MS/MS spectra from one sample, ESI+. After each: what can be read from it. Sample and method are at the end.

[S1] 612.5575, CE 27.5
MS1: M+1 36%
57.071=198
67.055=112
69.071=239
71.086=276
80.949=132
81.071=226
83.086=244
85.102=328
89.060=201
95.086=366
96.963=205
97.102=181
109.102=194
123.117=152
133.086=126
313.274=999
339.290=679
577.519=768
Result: Fragments are those of a diacylglycerol. Mass fits DG 16:0_18:1, C37H70O5, as [M+NH4]+. It comes off at 2093 s.
Annotated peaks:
- 313.274 = C19H37O3+
- 109.102 = C8H13+
- 97.102 = C7H13+
- 95.086 = C7H11+
- 85.102 = C6H13+
- 83.086 = C6H11+
- 81.071 = C6H9+
- 71.086 = C5H11+
- 69.071 = C5H9+
- 67.055 = C5H7+
- 57.071 = C4H9+

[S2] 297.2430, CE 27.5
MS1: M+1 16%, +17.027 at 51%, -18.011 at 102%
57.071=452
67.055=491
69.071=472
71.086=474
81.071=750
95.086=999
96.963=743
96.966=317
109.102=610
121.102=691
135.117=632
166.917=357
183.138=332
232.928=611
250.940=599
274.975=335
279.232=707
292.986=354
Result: Ion formula C18H33O3+; adduct and structure open. It comes off at 2094 s.
Annotated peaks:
- 279.232 = C18H31O2+ (H2O lost)
- 183.138 = C11H19O2+
- 109.102 = C8H13+
- 95.086 = C7H11+
- 81.071 = C6H9+
- 71.086 = C5H11+
- 69.071 = C5H9+
- 67.055 = C5H7+
- 57.071 = C4H9+

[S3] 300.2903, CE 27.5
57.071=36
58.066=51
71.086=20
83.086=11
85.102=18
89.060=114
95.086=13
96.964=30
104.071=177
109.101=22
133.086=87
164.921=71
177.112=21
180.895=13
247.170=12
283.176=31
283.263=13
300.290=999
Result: Ion formula C18H38NO2+; adduct and structure open. It comes off at 2093 s.
Annotated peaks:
- 300.290 = C18H38NO2+ precursor
- 109.101 = C8H13+
- 104.071 = C4H10NO2+
- 95.086 = C7H11+
- 85.102 = C6H13+
- 83.086 = C6H11+
- 71.086 = C5H11+
- 58.066 = C3H8N+
- 57.071 = C4H9+

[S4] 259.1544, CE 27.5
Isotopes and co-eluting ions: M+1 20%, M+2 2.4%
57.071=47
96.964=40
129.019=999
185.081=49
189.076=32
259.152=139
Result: C13H23O5+; most likely C13H22O5 as [M+H]+. No structure assigned. Likely class: Keto acids and derivatives. It comes off at 2099 s.
Annotated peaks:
- 185.081 = C9H13O4+ (C4H10O lost)
- 129.019 = C5H5O4+
- 57.071 = C4H9+
Possible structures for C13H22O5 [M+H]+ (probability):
- bis(2-methylpropyl) 3-oxopentanedioate, CC(C)COC(=O)CC(=O)CC(=O)OCC(C)C: 7%
- dibutyl 3-oxopentanedioate, CCCCOC(=O)CC(=O)CC(=O)OCCCC: 7%
- dibutyl 2-acetylpropanedioate, CCCCOC(=O)C(C(C)=O)C(=O)OCCCC: 6%
- bis(2-methylpropyl) 2-acetylpropanedioate, CC(=O)C(C(=O)OCC(C)C)C(=O)OCC(C)C: 5%
- none of these: 75%

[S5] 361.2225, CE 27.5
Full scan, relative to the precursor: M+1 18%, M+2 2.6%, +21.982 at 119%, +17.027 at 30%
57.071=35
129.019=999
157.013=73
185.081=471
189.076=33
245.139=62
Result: Tributyl citrate, C18H32O7, [M+H]+, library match (level 2). SMILES CCCCOC(=O)CC(O)(CC(=O)OCCCC)C(=O)OCCCC. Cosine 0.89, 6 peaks. It comes off at 2100 s.
Annotated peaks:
- 185.081 = C9H13O4+
- 157.013 = C6H5O5+
- 129.019 = C5H5O4+
- 57.071 = C4H9+

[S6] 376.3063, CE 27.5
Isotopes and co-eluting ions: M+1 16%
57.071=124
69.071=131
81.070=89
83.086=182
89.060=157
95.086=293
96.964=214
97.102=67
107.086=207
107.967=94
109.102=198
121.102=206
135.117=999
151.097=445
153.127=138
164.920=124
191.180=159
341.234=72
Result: Ion formula probably C20H42NO5+. It comes off at 2099 s.
Annotated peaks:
- 191.180 = C14H23+
- 153.127 = C10H17O+
- 151.097 = C6H15O4+
- 109.102 = C8H13+
- 107.086 = C8H11+
- 97.102 = C7H13+
- 95.086 = C7H11+
- 83.086 = C6H11+
- 81.070 = C6H9+
- 69.071 = C5H9+
- 57.071 = C4H9+

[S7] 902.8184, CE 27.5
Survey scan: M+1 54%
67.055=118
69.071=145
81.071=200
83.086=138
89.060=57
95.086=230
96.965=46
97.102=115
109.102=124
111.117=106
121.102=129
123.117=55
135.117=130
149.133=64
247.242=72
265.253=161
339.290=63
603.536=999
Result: Lipid: TG 54:3 (C57H104O6, [M+NH4]+). It comes off at 2094 s.
Annotated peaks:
- 603.536 = C39H71O4+
- 339.290 = C21H39O3+
- 265.253 = C18H33O+
- 149.133 = C11H17+
- 111.117 = C8H15+
- 109.102 = C8H13+
- 97.102 = C7H13+
- 95.086 = C7H11+
- 83.086 = C6H11+
- 81.071 = C6H9+
- 69.071 = C5H9+
- 67.055 = C5H7+

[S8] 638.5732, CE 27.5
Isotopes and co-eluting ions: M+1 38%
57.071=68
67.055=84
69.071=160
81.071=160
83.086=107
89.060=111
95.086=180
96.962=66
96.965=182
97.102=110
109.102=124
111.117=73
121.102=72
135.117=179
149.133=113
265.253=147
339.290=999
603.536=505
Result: Head-group and chain ions give diacylglycerol: DG 18:1_18:1, C39H72O5, [M+NH4]+. It comes off at 2096 s.
Annotated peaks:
- 603.536 = C39H71O4+ (H2O + NH3 lost)
- 339.290 = C21H39O3+
- 265.253 = C18H33O+
- 149.133 = C11H17+
- 111.117 = C8H15+
- 109.102 = C8H13+
- 97.102 = C7H13+
- 95.086 = C7H11+
- 83.086 = C6H11+
- 81.071 = C6H9+
- 69.071 = C5H9+
- 67.055 = C5H7+
- 57.071 = C4H9+

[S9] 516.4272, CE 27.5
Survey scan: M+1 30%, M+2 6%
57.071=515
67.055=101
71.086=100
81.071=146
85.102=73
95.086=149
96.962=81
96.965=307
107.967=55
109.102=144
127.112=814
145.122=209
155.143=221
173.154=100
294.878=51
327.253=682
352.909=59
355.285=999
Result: C29H58NO6+; most likely C29H54O6 as [M+NH4]+. No structure assigned. It comes off at 2093 s.
Annotated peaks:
- 355.285 = C21H39O4+
- 173.154 = C10H21O2+
- 155.143 = C10H19O+
- 145.122 = C8H17O2+
- 127.112 = C8H15O+
- 109.102 = C8H13+
- 95.086 = C7H11+
- 85.102 = C6H13+
- 81.071 = C6H9+
- 71.086 = C5H11+
- 67.055 = C5H7+
- 57.071 = C4H9+

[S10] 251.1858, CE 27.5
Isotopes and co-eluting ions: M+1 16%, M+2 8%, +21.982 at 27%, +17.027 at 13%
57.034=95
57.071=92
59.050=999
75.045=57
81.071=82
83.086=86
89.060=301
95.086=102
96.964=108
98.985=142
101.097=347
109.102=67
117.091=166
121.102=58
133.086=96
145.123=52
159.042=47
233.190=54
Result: C12H27O5+; most likely C12H26O5 as [M+H]+. No structure assigned. It comes off at 2095 s.
Annotated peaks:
- 145.123 = C8H17O2+
- 133.086 = C6H13O3+
- 117.091 = C6H13O2+
- 109.102 = C8H13+
- 101.097 = C6H13O+
- 95.086 = C7H11+
- 89.060 = C4H9O2+
- 83.086 = C6H11+
- 81.071 = C6H9+
- 75.045 = C3H7O2+
- 59.050 = C3H7O+
- 57.071 = C4H9+
- 57.034 = C3H5O+

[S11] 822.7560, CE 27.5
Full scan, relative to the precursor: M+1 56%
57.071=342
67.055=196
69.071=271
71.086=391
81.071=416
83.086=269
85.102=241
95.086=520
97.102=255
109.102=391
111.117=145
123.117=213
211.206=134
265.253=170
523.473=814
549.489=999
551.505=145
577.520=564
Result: [M+NH4]+ of TG 48:1, C51H96O6 (rule-based lipid annotation). It comes off at 2093 s.
Annotated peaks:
- 577.520 = C37H69O4+
- 551.505 = C35H67O4+
- 549.489 = C35H65O4+
- 523.473 = C33H63O4+
- 211.206 = C14H27O+
- 111.117 = C8H15+
- 109.102 = C8H13+
- 97.102 = C7H13+
- 95.086 = C7H11+
- 85.102 = C6H13+
- 83.086 = C6H11+
- 81.071 = C6H9+
- 71.086 = C5H11+
- 69.071 = C5H9+
- 67.055 = C5H7+
- 57.071 = C4H9+

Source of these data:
Organism or sample type: Homo sapiens
Mass spectrometer: Thermo Q Exactive Orbitrap
Preparation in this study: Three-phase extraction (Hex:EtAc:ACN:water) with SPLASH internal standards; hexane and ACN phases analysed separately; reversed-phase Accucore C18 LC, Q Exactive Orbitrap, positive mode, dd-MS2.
Run details: extract: hexane phase (neutral lipids); material: adipose tissue; clinical group: healthy; chromatography: Reversed phase; Thermo Accucore C18 (150 x 2.1mm,2.6um); extraction phase: HEX
Data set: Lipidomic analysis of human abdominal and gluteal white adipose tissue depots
